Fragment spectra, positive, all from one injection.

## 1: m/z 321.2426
1. {221.1538, 100%} "C14H21O2+ (loss of C6H12O)"
2. {123.0805, 69%} "C8H11O+ (loss of C12H22O2)"
3. {83.0857, 37%} "C6H11+"
4. {303.2311, 21%} "C20H31O2+ (loss of H2O)"
5. {123.1168, 21%} "C9H15+ (loss of C11H18O3)"
6. {119.0856, 19%} "C9H11+"
7. {95.0855, 19%} "C7H11+"
8. {93.0701, 17%} "C7H9+"
9. {81.0701, 17%} "C6H9+"
10. {109.1014, 17%} "C8H13+"
11. {175.1481, 17%} "C13H19+ (loss of C7H14O3)"
12. {279.1748, 16%}
13. {133.1013, 14%} "C10H13+ (loss of C10H20O3)"
14. {107.0856, 14%} "C8H11+"
15. {147.1167, 13%} "C11H15+ (loss of C9H18O3)"
16. {203.1440, 12%} "C14H19O+ (loss of C6H14O2)"
17. {135.1169, 12%} "C10H15+ (loss of C10H18O3)"
18. {161.1326, 11%} "C12H17+ (loss of C8H16O3)"
Assignment: Ion formula C20H33O3+; adduct and structure open. Retention 10.6 min.

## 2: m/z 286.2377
1. {133.1012, 100%} "C10H13+ (loss of C6H19NO3)"
2. {151.1119, 92%} "C10H15O+ (loss of C6H17NO2)"
3. {93.0700, 70%} "C7H9+ (loss of C9H23NO3)"
4. {254.2115, 59%} "C15H28NO2+ (loss of CH4O)"
5. {169.1224, 38%} "C10H17O2+ (loss of C6H15NO)"
6. {83.0857, 24%} "C6H11+"
7. {107.0856, 20%} "C8H11+ (loss of C8H21NO3)"
8. {95.0856, 13%} "C7H11+ (loss of C9H21NO3)"
9. {109.1013, 12%} "C8H13+ (loss of C8H19NO3)"
10. {123.1170, 12%} "C9H15+ (loss of C7H17NO3)"
11. {81.0701, 10%} "C6H9+"
12. {135.1169, 9%} "C10H15+ (loss of C6H17NO3)"
13. {208.2061, 8%} "C14H26N+ (loss of C2H6O3)"
14. {251.2009, 8%} "C16H27O2+ (loss of H2O + NH3)"
15. {105.0699, 7%} "C8H9+ (loss of C8H23NO3)"
16. {191.1798, 7%} "C14H23+ (loss of C2H9NO3)"
17. {121.1013, 7%} "C9H13+ (loss of C7H19NO3)"
18. {111.0805, 7%} "C7H11O+ (loss of C9H21NO2)"
Assignment: Ion formula C16H32NO3+; adduct and structure open. Retention 10.0 min.

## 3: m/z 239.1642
1. {113.0597, 100%} "C6H9O2+ (loss of C8H14O)"
2. {95.0492, 82%} "C6H7O+ (loss of C8H16O2)"
3. {121.1012, 21%} "C9H13+ (loss of C5H10O3)"
4. {145.1013, 8%} "C11H13+ (loss of C3H10O3)"
5. {119.0856, 8%} "C9H11+ (loss of C5H12O3)"
6. {185.1326, 7%} "C14H17+ (loss of 3 H2O)"
7. {109.1013, 7%} "C8H13+ (loss of C6H10O3)"
8. {203.1432, 6%} "C14H19O+ (loss of 2 H2O)"
9. {159.1169, 4%} "C12H15+ (loss of C2H8O3)"
Assignment: Ion formula C14H23O3+; adduct and structure open. Retention 10.2 min.

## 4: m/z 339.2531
1. {113.0597, 100%} "C6H9O2+"
2. {95.0491, 96%} "C6H7O+"
3. {221.1536, 51%} "C14H21O2+ (loss of C6H14O2)"
4. {121.1012, 23%} "C9H13+"
5. {239.1642, 22%} "C14H23O3+ (loss of C6H12O)"
6. {203.1431, 16%}
7. {185.1324, 10%} "C14H17+ (loss of C6H18O4)"
8. {145.1012, 7%} "C11H13+ (loss of C9H22O4)"
9. {109.1012, 5%} "C8H13+"
10. {161.1325, 5%} "C12H17+ (loss of C8H18O4)"
11. {119.0855, 5%} "C9H11+"
12. {163.1117, 5%} "C11H15O+ (loss of C9H20O3)"
13. {159.1168, 4%} "C12H15+ (loss of C8H20O4)"
Assignment: Ion C20H35O4+, likely [M+H]+ of C20H34O4; structure open. Retention 10.2 min.

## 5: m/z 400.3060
1. {283.1905, 100%} "C16H27O4+ (loss of C6H15NO)"
2. {365.2328, 45%}
3. {107.0856, 19%} "C8H11+"
4. {95.0858, 9%} "C7H11+"
5. {121.1015, 9%} "C9H13+"
6. {265.1797, 8%}
7. {93.0701, 8%} "C7H9+"
8. {81.0701, 8%} "C6H9+"
9. {337.2382, 8%} "C20H33O4+ (loss of C2H9NO)"
10. {291.1946, 7%}
11. {247.1680, 7%}
12. {135.1168, 7%} "C10H15+"
13. {273.1843, 6%}
14. {383.2456, 6%}
15. {83.0858, 6%} "C6H11+"
16. {145.1015, 6%} "C11H13+"
17. {245.1546, 6%}
18. {133.1013, 6%} "C10H13+"
Assignment: Ion formula C22H42NO5+; adduct and structure open. Another ion of the same compound would help confirm this. Retention 10.0 min.

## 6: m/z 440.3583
1. {89.0599, 100%} "C4H9O2+"
2. {133.0860, 51%} "C6H13O3+"
3. {423.3318, 24%} "C22H47O7+ (loss of NH3)"
4. {283.1752, 19%} "C12H27O7+ (loss of C10H23N)"
5. {85.1014, 19%} "C6H13+"
6. {177.1124, 17%} "C8H17O4+"
7. {229.2156, 8%} "C14H29O2+"
8. {153.0909, 7%} "C9H13O2+"
9. {163.0760, 6%} "C10H11O2+"
10. {149.0235, 6%}
11. {85.0651, 6%} "C5H9O+"
12. {107.0856, 5%} "C8H11+"
13. {280.0196, 5%}
14. {93.0700, 5%} "C7H9+"
15. {83.0857, 4%} "C6H11+"
16. {273.2430, 4%}
17. {287.2009, 4%}
18. {135.0807, 4%} "C9H11O+"
Assignment: Ion C22H50NO7+, likely [M+NH4]+ of C22H46O7; structure open. Class: Organooxygen compounds. Retention 10.4 min.
Structure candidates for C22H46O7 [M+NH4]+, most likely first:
- CCCCCCCCCCOCCOCCOCCOCCOCCOCCO 0.45
- CC(C)CCCCCCCOCCOCCOCCOCCOCCOCCO 0.06
- other 0.49

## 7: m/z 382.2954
1. {347.2583, 100%} "C22H35O3+ (loss of H2O + NH3)"
2. {364.2844, 68%} "C22H38NO3+ (loss of H2O)"
3. {89.0598, 64%}
4. {133.0860, 43%}
5. {239.1486, 39%}
6. {106.0863, 35%}
7. {263.1641, 31%}
8. {109.1014, 30%} "C8H13+"
9. {329.2464, 28%}
10. {171.1380, 28%} "C10H19O2+"
11. {88.0758, 28%}
12. {365.2710, 28%}
13. {95.0857, 27%} "C7H11+"
14. {119.0855, 21%} "C9H11+"
15. {107.0856, 20%} "C8H11+"
16. {151.0753, 20%} "C9H11O2+"
17. {85.1013, 20%} "C6H13+"
18. {121.1010, 19%} "C9H13+"
Assignment: Ion formula C22H40NO4+; adduct and structure open. Retention 10.0 min.

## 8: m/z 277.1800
1. {235.1695, 100%} "C15H23O2+ (loss of C2H2O)"
2. {277.1804, 100%} "C17H25O3+ precursor"
3. {179.1069, 10%} "C11H15O2+ (loss of C6H10O)"
Assignment: Ion formula C17H25O3+; adduct and structure open. Retention 10.5 min.

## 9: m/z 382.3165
1. {89.0598, 100%} "C4H9O2+"
2. {133.0860, 60%} "C6H13O3+"
3. {365.2901, 38%} "C19H41O6+ (loss of NH3)"
4. {239.1490, 29%} "C10H23O6+ (loss of C9H21N)"
5. {85.1013, 18%} "C6H13+"
6. {177.1122, 10%} "C8H17O4+"
7. {215.2008, 7%}
8. {151.0965, 5%} "C6H15O4+"
Assignment: Ion C19H44NO6+, likely [M+NH4]+ of C19H40O6; structure open. Class: Organooxygen compounds. Retention 10.1 min.
Structure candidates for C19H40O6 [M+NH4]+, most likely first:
- 3,6,9,12,15-Pentaoxatetracosan-1-ol, CCCCCCCCCOCCOCCOCCOCCOCCO 0.30
- CC(C)CCCCCCOCCOCCOCCOCCOCCO 0.05
- CCCCCC(C)CCOCCOCCOCCOCCOCCO 0.03
- other 0.62

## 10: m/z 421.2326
1. {421.2322, 100%} "C18H39NaO7P+ precursor"
2. {146.9819, 28%} "C2H5NaO4P+"
3. {321.1442, 25%} "C12H27NaO6P+ (loss of C6H12O)"
4. {221.0553, 9%} "C6H15NaO5P+"
5. {203.0451, 4%} "C6H13NaO4P+"
6. {293.1712, 4%}
7. {83.0855, 3%} "C6H11+"
8. {95.0856, 3%} "C7H11+"
9. {133.1010, 2%} "C10H13+"
10. {85.0652, 2%} "C5H9O+"
11. {107.0854, 2%} "C8H11+"
12. {109.1013, 2%} "C8H13+"
13. {81.0699, 2%} "C6H9+"
14. {141.0889, 2%} "C6H14NaO2+"
15. {161.1317, 2%} "C12H17+"
16. {119.0856, 1%} "C9H11+"
17. {321.2015, 1%}
18. {90.9765, 1%}
Assignment: Ion C18H39NaO7P+, likely [M+Na]+ of C18H39O7P; structure open. Class: Organic phosphoric acids and derivatives. Retention 10.5 min.
Structure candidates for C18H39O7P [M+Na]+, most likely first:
- Tri(butoxyethyl)phosphate, CCCCOCCOP(=O)(OCCOCCCC)OCCOCCCC 0.17
- other 0.83

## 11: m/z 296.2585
1. {279.2321, 100%} "C18H31O2+ (loss of NH3)"
2. {81.0701, 80%} "C6H9+"
3. {95.0857, 77%} "C7H11+"
4. {109.1013, 76%} "C8H13+ (loss of C10H21NO2)"
5. {261.2215, 48%} "C18H29O+ (loss of H2O + NH3)"
6. {127.1118, 47%} "C8H15O+ (loss of C10H19NO)"
7. {125.0962, 46%} "C8H13O+ (loss of C10H21NO)"
8. {203.1277, 42%}
9. {135.1168, 41%} "C10H15+ (loss of C8H19NO2)"
10. {107.0856, 41%} "C8H11+ (loss of C10H23NO2)"
11. {97.1013, 40%} "C7H13+ (loss of C11H21NO2)"
12. {121.1012, 33%} "C9H13+ (loss of C9H21NO2)"
13. {123.1168, 30%} "C9H15+ (loss of C9H19NO2)"
14. {93.0699, 29%} "C7H9+"
15. {243.2112, 29%} "C18H27+ (loss of 2 H2O + NH3)"
16. {169.1226, 26%} "C10H17O2+ (loss of C8H17N)"
17. {83.0857, 23%} "C6H11+"
18. {296.2594, 22%} "C18H34NO2+ precursor"
Assignment: Ion formula C18H34NO2+; adduct and structure open. Retention 10.3 min.

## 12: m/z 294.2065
1. {221.1175, 100%} "C13H17O3+ (loss of C4H11N)"
2. {203.1068, 39%}
3. {161.0964, 30%} "C11H13O+ (loss of C6H15NO2)"
4. {165.0549, 12%} "C9H9O3+ (loss of C8H19N)"
5. {175.1120, 8%} "C12H15O+ (loss of C5H13NO2)"
6. {179.1070, 6%} "C11H15O2+ (loss of C6H13NO)"
7. {89.0599, 5%}
Assignment: Ion formula C17H28NO3+; adduct and structure open. Retention 10.4 min.

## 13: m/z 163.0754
1. {105.0336, 100%} "C7H5O+ (loss of C3H6O)"
2. {163.0755, 36%} "C10H11O2+ precursor"
3. {107.0492, 6%} "C7H7O+ (loss of C3H4O)"
4. {135.0805, 5%} "C9H11O+ (loss of CO)"
5. {122.0712, 5%}
Assignment: Ion formula C10H11O2+; adduct and structure open. Retention 10.5 min.
Structure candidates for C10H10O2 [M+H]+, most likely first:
- Allyl benzoate, C=CCOC(=O)c1ccccc1 0.26
- Benzoylacetone, CC(=O)CC(=O)c1ccccc1 0.10
- cyclopropyl benzoate, O=C(OC1CC1)c1ccccc1 0.06
- other 0.58

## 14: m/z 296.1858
1. {141.1275, 100%} "C9H17O+ (loss of C7H9NO3)"
2. {279.2319, 61%}
3. {81.0701, 55%} "C6H9+"
4. {183.1381, 52%} "C11H19O2+ (loss of C5H7NO2)"
5. {121.1013, 47%} "C9H13+ (loss of C7H13NO4)"
6. {123.1169, 32%} "C9H15+ (loss of C7H11NO4)"
7. {95.0856, 26%} "C7H11+"
8. {219.1746, 25%} "C15H23O+ (loss of CH3NO3)"
9. {261.2215, 24%}
10. {139.1119, 18%} "C9H15O+ (loss of C7H11NO3)"
11. {93.0700, 15%} "C7H9+"
12. {251.2375, 14%}
13. {243.2111, 13%}
14. {123.0805, 13%} "C8H11O+ (loss of C8H15NO3)"
15. {109.1013, 13%} "C8H13+ (loss of C8H13NO4)"
16. {135.1168, 12%} "C10H15+ (loss of C6H11NO4)"
17. {156.1385, 11%} "C9H18NO+ (loss of C7H8O3)"
18. {203.1280, 11%} "C10H19O4+ (loss of C6H7N)"
Assignment: Ion formula C16H26NO4+; adduct and structure open. Retention 10.3 min.
Structure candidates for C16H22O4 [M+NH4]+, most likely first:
- 10-oxo-10-phenoxydecanoic acid, O=C(O)CCCCCCCCC(=O)Oc1ccccc1 0.27
- bis(prop-1-ynyl) decanedioate, CC#COC(=O)CCCCCCCCC(=O)OC#CC 0.06
- other 0.67

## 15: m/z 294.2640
1. {89.0597, 100%}
2. {151.0965, 70%} "C6H15O4+ (loss of C9H21N)"
3. {277.2374, 32%} "C15H33O4+ (loss of NH3)"
4. {133.0859, 32%}
5. {85.1013, 21%} "C6H13+"
6. {107.0703, 5%} "C4H11O3+ (loss of C11H25NO)"
Assignment: Ion C15H36NO4+, likely [M+NH4]+ of C15H32O4; structure open. Class: Organooxygen compounds. Retention 10.1 min.
Structure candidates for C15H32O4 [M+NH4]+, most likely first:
- 2-[2-(2-nonoxyethoxy)ethoxy]ethanol, CCCCCCCCCOCCOCCOCCO 0.45
- 2-[2-[2-(7-methyloctoxy)ethoxy]ethoxy]ethanol, CC(C)CCCCCCOCCOCCOCCO 0.04
- other 0.51

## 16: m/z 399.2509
1. {199.0731, 100%} "C6H16O5P+"
2. {299.1621, 43%} "C12H28O6P+ (piece *OP(=O)(OCCOCCCC)OCCOCCCC)"
3. {101.0962, 25%} "C6H13O+ (piece *CCOCCCC)"
4. {83.0857, 22%} "C6H11+"
5. {98.9843, 17%} "H4O4P+"
6. {143.0106, 16%} "C2H8O5P+"
7. {399.2511, 7%} "C18H40O7P+ precursor"
8. {124.9999, 5%} "C2H6O4P+"
Assignment: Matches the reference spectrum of Tri(butoxyethyl)phosphate. Formula C18H39O7P, ion [M+H]+, structure P(=O)(OCCOCCCC)(OCCOCCCC)OCCOCCCC. Class: Organic acids and derivatives > Organic phosphoric acids and derivatives. Retention 10.5 min.

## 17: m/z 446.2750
1. {429.2483, 100%} "C22H37O8+ (loss of NH3)"
2. {215.1278, 79%} "C11H19O4+"
3. {111.0440, 37%} "C6H7O2+"
4. {129.0545, 29%} "C6H9O3+"
5. {147.0651, 15%} "C6H11O4+"
6. {101.0597, 14%} "C5H9O2+"
7. {197.1171, 8%} "C11H17O3+"
8. {301.2009, 7%} "C16H29O5+ (loss of C6H11NO3)"
9. {179.1066, 7%} "C11H15O2+"
10. {83.0492, 6%} "C5H7O+"
11. {283.1903, 5%} "C16H27O4+ (loss of C6H13NO4)"
Assignment: Ion formula C22H40NO8+; adduct and structure open. Retention 10.3 min.

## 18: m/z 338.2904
1. {89.0598, 100%}
2. {195.1229, 52%} "C8H19O5+ (loss of C9H21N)"
3. {321.2646, 49%} "C17H37O5+ (loss of NH3)"
4. {133.0860, 44%}
5. {161.0600, 42%}
6. {338.2857, 29%}
7. {85.1013, 15%} "C6H13+"
8. {193.0863, 11%}
9. {133.0649, 10%}
10. {177.1130, 9%}
11. {167.1067, 9%} "C10H15O2+ (loss of C7H25NO3)"
12. {151.0968, 8%} "C6H15O4+ (loss of C11H25NO)"
13. {107.0855, 8%} "C8H11+"
14. {149.0965, 8%} "C10H13O+ (loss of C7H27NO4)"
15. {203.0838, 7%}
16. {107.0704, 6%} "C4H11O3+"
17. {303.2321, 6%}
18. {109.1012, 6%} "C8H13+"
Assignment: Ion C17H40NO5+, likely [M+NH4]+ of C17H36O5; structure open. Class: Organooxygen compounds. Retention 10.1 min.
Structure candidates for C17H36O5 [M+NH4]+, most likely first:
- 2-[2-[2-(2-nonoxyethoxy)ethoxy]ethoxy]ethanol, CCCCCCCCCOCCOCCOCCOCCO 0.34
- 2-[2-[2-[2-(7-methyloctoxy)ethoxy]ethoxy]ethoxy]ethanol, CC(C)CCCCCCOCCOCCOCCOCCO 0.06
- other 0.60

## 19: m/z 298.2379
1. {119.0856, 100%} "C9H11+ (loss of C8H21NO3)"
2. {81.0701, 32%} "C6H9+"
3. {163.1333, 28%} "C8H19O3+ (loss of C9H13N)"
4. {141.1275, 27%} "C9H17O+ (loss of C8H15NO2)"
5. {83.0857, 22%} "C6H11+"
6. {97.1013, 21%} "C7H13+"
7. {95.0857, 19%} "C7H11+"
8. {123.1169, 18%} "C9H15+ (loss of C8H17NO3)"
9. {245.2266, 17%}
10. {109.1013, 16%} "C8H13+ (loss of C9H19NO3)"
11. {91.0543, 13%} "C7H7+"
12. {263.2373, 13%}
13. {111.1170, 12%} "C8H15+ (loss of C9H17NO3)"
14. {107.0856, 11%} "C8H11+ (loss of C9H21NO3)"
15. {133.1013, 10%} "C10H13+ (loss of C7H19NO3)"
16. {107.0703, 9%} "C4H11O3+ (loss of C13H21N)"
17. {147.1169, 7%} "C11H15+ (loss of C6H17NO3)"
18. {253.2530, 7%}
Assignment: Ion C17H32NO3+, likely [M+NH4]+ of C17H28O3; structure open. Retention 10.5 min.

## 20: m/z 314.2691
1. {156.1386, 100%} "C9H18NO+ (loss of C9H18O2)"
2. {139.1119, 70%} "C9H15O+ (loss of C9H21NO2)"
3. {174.1491, 56%} "C9H20NO2+ (loss of C9H16O)"
4. {172.1335, 32%} "C9H18NO2+ (loss of C9H18O)"
5. {173.1176, 25%} "C9H17O3+ (loss of C9H19N)"
6. {109.1013, 24%} "C8H13+"
7. {121.1013, 20%} "C9H13+ (loss of C9H23NO3)"
8. {81.0701, 18%} "C6H9+"
9. {155.1069, 16%} "C9H15O2+ (loss of C9H21NO)"
10. {95.0856, 11%} "C7H11+"
11. {279.2316, 10%} "C18H31O2+ (loss of H2O + NH3)"
12. {97.1015, 10%} "C7H13+"
13. {296.3312, 9%}
14. {111.1171, 8%} "C8H15+"
15. {157.1224, 8%} "C9H17O2+ (loss of C9H19NO)"
16. {214.1810, 8%} "C12H24NO2+ (loss of C6H12O)"
17. {141.1275, 7%} "C9H17O+ (loss of C9H19NO2)"
18. {93.0701, 7%} "C7H9+"
Assignment: Ion formula C18H36NO3+; adduct and structure open. Retention 10.3 min.

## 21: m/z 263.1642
1. {163.0755, 100%} "C10H11O2+ (loss of C6H12O)"
2. {175.0578, 55%}
3. {189.0733, 43%}
4. {161.0421, 34%}
5. {203.0891, 29%}
6. {117.0700, 28%} "C9H9+ (loss of C7H14O3)"
7. {245.1906, 16%}
8. {123.0806, 16%} "C8H11O+ (loss of C8H12O2)"
9. {145.0651, 14%} "C10H9O+ (loss of C6H14O2)"
10. {95.0851, 14%} "C7H11+ (loss of C9H12O3)"
11. {107.0853, 13%} "C8H11+ (loss of C8H12O3)"
12. {109.1009, 13%} "C8H13+ (loss of C8H10O3)"
13. {133.1004, 13%} "C10H13+ (loss of C6H10O3)"
14. {135.0800, 12%} "C9H11O+ (loss of C7H12O2)"
15. {245.1527, 12%}
16. {121.1007, 11%} "C9H13+ (loss of C7H10O3)"
17. {83.0854, 11%} "C6H11+ (loss of C10H12O3)"
18. {93.0697, 11%} "C7H9+ (loss of C9H14O3)"
Assignment: Ion formula C16H23O3+; adduct and structure open. Retention 10.0 min.

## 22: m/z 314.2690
1. {214.1802, 100%} "C12H24NO2+ (loss of C6H12O)"
2. {161.1325, 25%} "C12H17+ (loss of C6H19NO3)"
3. {179.1431, 21%}
4. {95.0856, 18%} "C7H11+"
5. {197.1536, 15%} "C12H21O2+ (loss of C6H15NO)"
6. {215.1642, 12%} "C12H23O3+ (loss of C6H13N)"
7. {81.0700, 8%} "C6H9+"
8. {85.0649, 4%} "C5H9O+"
9. {133.1012, 4%} "C10H13+ (loss of C8H23NO3)"
Assignment: Ion formula C18H36NO3+; adduct and structure open. Retention 10.0 min.

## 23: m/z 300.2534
1. {156.1384, 100%} "C9H18NO+ (loss of C8H16O2)"
2. {127.1118, 88%} "C8H15O+ (loss of C9H19NO2)"
3. {139.1118, 53%} "C9H15O+ (loss of C8H19NO2)"
4. {109.1012, 52%} "C8H13+ (loss of C9H21NO3)"
5. {172.1333, 49%} "C9H18NO2+ (loss of C8H16O)"
6. {173.1173, 36%} "C9H17O3+ (loss of C8H17N)"
7. {283.2267, 28%} "C17H31O3+ (loss of NH3)"
8. {155.1068, 27%} "C9H15O2+ (loss of C8H19NO)"
9. {81.0701, 17%} "C6H9+"
10. {121.1013, 16%} "C9H13+ (loss of C8H21NO3)"
11. {95.0856, 16%} "C7H11+"
12. {174.1491, 14%} "C9H20NO2+ (loss of C8H14O)"
13. {265.2160, 13%} "C17H29O2+ (loss of H2O + NH3)"
14. {111.1169, 13%} "C8H15+ (loss of C9H19NO3)"
15. {181.1221, 12%}
16. {97.1013, 12%} "C7H13+"
17. {182.1261, 7%}
18. {83.0856, 7%} "C6H11+"
Assignment: Ion formula C17H34NO3+; adduct and structure open. Retention 10.1 min.

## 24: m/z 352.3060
1. {195.1228, 100%} "C8H19O5+ (loss of C10H23N)"
2. {89.0598, 89%}
3. {133.0860, 52%}
4. {335.2796, 16%} "C18H39O5+ (loss of NH3)"
5. {85.1014, 13%} "C6H13+"
6. {177.1123, 10%}
7. {151.0966, 8%} "C6H15O4+"
8. {107.0703, 7%} "C4H11O3+"
Assignment: Ion C18H42NO5+, likely [M+NH4]+ of C18H38O5; structure open. Class: Organooxygen compounds. Retention 10.4 min.
Structure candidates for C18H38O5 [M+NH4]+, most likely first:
- 2-[2-[2-(2-decoxyethoxy)ethoxy]ethoxy]ethanol, CCCCCCCCCCOCCOCCOCCOCCO 0.37
- 2-[2-[2-[2-(8-methylnonoxy)ethoxy]ethoxy]ethoxy]ethanol, CC(C)CCCCCCCOCCOCCOCCOCCO 0.05
- other 0.58

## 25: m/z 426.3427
1. {89.0598, 100%} "C4H9O2+"
2. {149.0963, 56%} "C10H13O+"
3. {133.0860, 51%} "C6H13O3+"
4. {113.0595, 21%} "C6H9O2+"
5. {349.2389, 21%}
6. {409.3163, 20%} "C21H45O7+ (loss of NH3)"
7. {85.1014, 15%} "C6H13+"
8. {95.0857, 13%} "C7H11+"
9. {163.0757, 13%} "C10H11O2+"
10. {155.0703, 13%} "C8H11O3+"
11. {177.1123, 12%} "C8H17O4+"
12. {283.1758, 12%} "C12H27O7+ (loss of C9H21N)"
13. {81.0701, 12%} "C6H9+"
14. {83.0857, 10%} "C6H11+"
15. {149.0605, 10%} "C9H9O2+"
16. {107.0858, 10%} "C8H11+"
17. {93.0699, 9%} "C7H9+"
18. {167.1063, 9%} "C10H15O2+"
Assignment: Ion C21H48NO7+, likely [M+NH4]+ of C21H44O7; structure open. Class: Organooxygen compounds. Retention 10.1 min.
Structure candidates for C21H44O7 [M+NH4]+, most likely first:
- CCCCCCCCCOCCOCCOCCOCCOCCOCCO 0.41
- other 0.59

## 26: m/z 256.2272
1. {95.0856, 100%} "C7H11+ (loss of C8H19NO2)"
2. {203.1796, 80%} "C15H23+ (loss of 2 H2O + NH3)"
3. {97.1012, 70%} "C7H13+ (loss of C8H17NO2)"
4. {81.0701, 67%} "C6H9+ (loss of C9H21NO2)"
5. {83.0857, 51%} "C6H11+ (loss of C9H19NO2)"
6. {109.1012, 48%} "C8H13+ (loss of C7H17NO2)"
7. {121.1013, 47%} "C9H13+ (loss of C6H17NO2)"
8. {221.1900, 46%} "C15H25O+ (loss of H2O + NH3)"
9. {256.2274, 45%} "C15H30NO2+ precursor"
10. {147.1169, 34%}
11. {133.1011, 33%} "C10H13+ (loss of C5H17NO2)"
12. {111.1170, 31%} "C8H15+ (loss of C7H15NO2)"
13. {123.1168, 26%} "C9H15+ (loss of C6H15NO2)"
14. {139.1118, 25%} "C9H15O+ (loss of C6H15NO)"
15. {137.1326, 20%} "C10H17+ (loss of C5H13NO2)"
16. {119.0856, 19%} "C9H11+ (loss of C6H19NO2)"
17. {239.2011, 19%} "C15H27O2+ (loss of NH3)"
18. {93.0700, 18%} "C7H9+ (loss of C8H21NO2)"
Assignment: Ion formula C15H30NO2+; adduct and structure open. Retention 10.2 min.

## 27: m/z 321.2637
1. {89.0598, 100%}
2. {133.0860, 37%}
3. {195.1228, 23%} "C8H19O5+ (loss of C9H18)"
4. {85.1013, 20%} "C6H13+"
5. {177.1125, 7%}
6. {107.0703, 6%} "C4H11O3+"
7. {151.0966, 6%} "C6H15O4+ (loss of C11H22O)"
Assignment: Ion C17H37O5+, likely [M+H]+ of C17H36O5; structure open. Class: Organooxygen compounds. Retention 10.1 min.
Structure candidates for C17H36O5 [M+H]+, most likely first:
- 2-[2-[2-(2-nonoxyethoxy)ethoxy]ethoxy]ethanol, CCCCCCCCCOCCOCCOCCOCCO 0.49
- 2-[2-[2-[2-(7-methyloctoxy)ethoxy]ethoxy]ethoxy]ethanol, CC(C)CCCCCCOCCOCCOCCOCCO 0.04
- 2-[2-[2-[2-(2-methyloctoxy)ethoxy]ethoxy]ethoxy]ethanol, CCCCCCC(C)COCCOCCOCCOCCO 0.04
- 2-[2-[2-[2-(3-methyloctoxy)ethoxy]ethoxy]ethoxy]ethanol, CCCCCC(C)CCOCCOCCOCCOCCO 0.04
- 2-[2-[2-[2-(6-methyloctoxy)ethoxy]ethoxy]ethoxy]ethanol, CCC(C)CCCCCOCCOCCOCCOCCO 0.03
- other 0.36

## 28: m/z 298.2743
1. {119.0856, 100%} "C9H11+ (loss of C9H25NO2)"
2. {141.1275, 83%} "C9H17O+ (loss of C9H19NO)"
3. {81.0702, 80%} "C6H9+"
4. {298.2757, 75%} "C18H36NO2+ precursor"
5. {97.1013, 75%} "C7H13+"
6. {83.0858, 67%} "C6H11+"
7. {245.2266, 62%} "C18H29+ (loss of 2 H2O + NH3)"
8. {263.2374, 61%} "C18H31O+ (loss of H2O + NH3)"
9. {95.0857, 52%} "C7H11+"
10. {123.1170, 51%} "C9H15+ (loss of C9H21NO2)"
11. {109.1013, 49%} "C8H13+ (loss of C10H23NO2)"
12. {111.1169, 40%} "C8H15+ (loss of C10H21NO2)"
13. {281.2474, 33%} "C18H33O2+ (loss of NH3)"
14. {253.2530, 33%} "C17H33O+ (loss of CH3NO)"
15. {133.1012, 31%} "C10H13+ (loss of C8H23NO2)"
16. {107.0856, 28%} "C8H11+ (loss of C10H25NO2)"
17. {163.1335, 27%}
18. {121.1013, 23%} "C9H13+ (loss of C9H23NO2)"
Assignment: Ion formula C18H36NO2+; adduct and structure open. Class: Fatty Acyls. Retention 10.5 min.

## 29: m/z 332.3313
1. {332.3314, 100%} "C23H42N+ precursor"
2. {91.0543, 37%} "C7H7+"
3. {240.2687, 23%} "C16H34N+ (loss of C7H8)"
4. {315.1986, 2%}
Assignment: Ion formula C23H42N+; adduct and structure open. Class: Benzene and substituted derivatives. Retention 10.2 min.

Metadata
Source given for the study: environmental samples
Acquired on: Q Exactive
This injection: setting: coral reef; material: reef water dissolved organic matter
Dataset: Moorea2021 Diel PearlJam Recharge
